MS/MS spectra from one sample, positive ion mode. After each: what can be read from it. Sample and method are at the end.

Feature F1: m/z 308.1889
81.0705 4
83.0862 2
85.1017 3
95.0861 10 C7H11+
108.0119 4 C2H6NO2S+
109.1016 7 C8H13+ loss of C6H17NO4S
126.0222 100 C2H8NO3S+ loss of C12H22O
145.1013 2
159.1173 3
171.1171 2
171.1379 3
175.1121 2
183.1748 3
199.1480 2
227.1433 3
231.1386 2
245.1537 9
273.1485 8
273.1844 3
290.1827 3
291.1591 12
308.1899 5 precursor
Annotation: Ion formula C14H30NO4S+; adduct and structure open. Likely class: Fatty Acyls. Observed at 8.8 min.

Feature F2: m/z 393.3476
81.0705 6 C6H9+
83.0862 8 C6H11+
91.0549 4
93.0705 4 C7H9+
95.0861 9 C7H11+
97.1019 12 C7H13+
105.0705 5 C8H9+
109.1016 5 C8H13+
111.1173 6 C8H15+
119.0861 6 C9H11+
121.1016 6 C9H13+
124.0396 4 C6H6NO2+
126.0552 29 C6H8NO2+
133.1014 4 C10H13+
137.0962 4 C9H13O+
147.1168 3
161.0599 4
171.1172 3
348.3248 9
358.3113 7 C24H40NO+ loss of H2O + NH3
376.3210 100 C24H42NO2+ loss of NH3
393.3478 55 precursor
Annotation: Ion formula C24H45N2O2+; adduct and structure open. Observed at 10.7 min.

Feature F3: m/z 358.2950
81.0704 5 C6H9+
85.0290 100 C4H5O2+
93.0703 4 C7H9+
95.0860 6 C7H11+
107.0858 4 C8H11+
109.1016 5 C8H13+
119.0860 5 C9H11+
123.1169 3
145.1016 4
157.1016 5 C12H13+
159.1166 3
165.0910 10 C10H13O2+ loss of C10H27NO2
207.1017 5
249.1635 4
259.1696 4
281.1542 4
295.1715 9
299.2227 9 C17H31O4+ loss of C3H9N
323.1630 8
323.2009 8
341.1808 10
358.2953 62 precursor
Annotation: Level 3: CAR 13:0 | C20H39NO4 | [M+H]+. The spectrum gives chain length, not branching or attachment site. Observed at 9.6 min.

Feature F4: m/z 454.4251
81.0704 1
95.0859 1
97.1016 1
109.1016 1
198.1861 2
226.2167 100 C14H28NO+
227.2005 3
240.1530 1
244.2273 21 C14H30NO2+
254.2479 18 C16H32NO+
272.2586 3
Annotation: Likely formula C28H55NO3 ([M+H]+, ion C28H56NO3+). Likely class: Fatty Acyls. Observed at 11.2 min.
Structure candidates for C28H55NO3 [M+H]+, most likely first: CCCCCCCCCCCCCC(=O)OCCNC(=O)CCCCCCCCCCC (in silico): 16%; N-dodecanoyl-N-(2-hydroxyethyl)tetradecanamide, CCCCCCCCCCCCCC(=O)N(CCO)C(=O)CCCCCCCCCCC: 4%; none of these: 80%

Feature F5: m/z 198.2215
81.0703 1 C6H9+ loss of C7H19N
83.0861 19 C6H11+ loss of C7H17N
91.0546 2
97.1016 12 C7H13+ loss of C6H15N
110.1050 1
111.1172 1 C8H15+ loss of C5H13N
113.0537 1
124.0762 2
138.0916 2
139.1118 1
152.1066 2
152.1516 2
180.1104 4
198.2217 100 precursor
Annotation: Ion formula C13H28N+; adduct and structure open. Observed at 8.5 min.

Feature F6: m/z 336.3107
81.0706 7 C6H9+
83.0861 5 C6H11+
85.1017 26 C6H13+
87.0811 3
89.0602 100
95.0860 9 C7H11+
97.1017 6 C7H13+
100.0761 22
103.0756 7 C5H11O2+
107.0707 7 C4H11O3+
107.0857 2
109.1016 5 C8H13+
114.0915 2
119.0856 3
123.1176 2
125.0960 2
133.0861 24
135.1169 2
151.0966 90 C6H15O4+ loss of C12H27N
224.0412 4
243.2316 5
319.2826 13
Annotation: Ion formula C18H42NO4+; adduct and structure open. Observed at 10.8 min.

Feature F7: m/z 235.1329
105.0704 17 C8H9+ loss of C6H10O3
107.0857 11 C8H11+ loss of C6H8O3
109.0648 11 C7H9O+ loss of C7H10O2
119.0858 20 C9H11+ loss of C5H8O3
133.1012 19 C10H13+ loss of C4H6O3
143.0857 13 C11H11+ loss of C3H8O3
145.1009 11
147.0803 13 C10H11O+ loss of C4H8O2
147.1167 19 C11H15+ loss of C3H4O3
157.1014 14 C12H13+ loss of C2H6O3
161.0963 28 C11H13O+ loss of C3H6O2
171.1162 11
175.1118 32 C12H15O+ loss of C2H4O2
179.0705 36 C10H11O3+ loss of C4H8
189.0904 12
189.1275 26 C13H17O+ loss of CH2O2
191.1058 11
197.0810 12
203.1063 11
217.1224 26 C14H17O2+ loss of H2O
217.1583 16
235.1322 100 precursor
Annotation: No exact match. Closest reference: Eremofortin B, C=C(C)C1CC2(C)C(=CC1=O)C1OC1C(O)C2C ([M+H]+ 249.1485), shifted by -14.0157 (-CH2). (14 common, 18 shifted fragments) Ion C14H19O3+, neutral C14H18O3. The scaffold is a hypothesis. Observed at 8.5 min.

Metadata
Source given for the study: environmental samples
Mass spectrometer: Q Exactive
Study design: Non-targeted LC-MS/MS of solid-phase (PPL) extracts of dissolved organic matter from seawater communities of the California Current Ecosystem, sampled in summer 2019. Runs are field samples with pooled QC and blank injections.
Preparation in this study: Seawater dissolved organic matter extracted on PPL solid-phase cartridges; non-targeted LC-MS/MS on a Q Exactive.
Extract: PPL solid-phase extraction
Material: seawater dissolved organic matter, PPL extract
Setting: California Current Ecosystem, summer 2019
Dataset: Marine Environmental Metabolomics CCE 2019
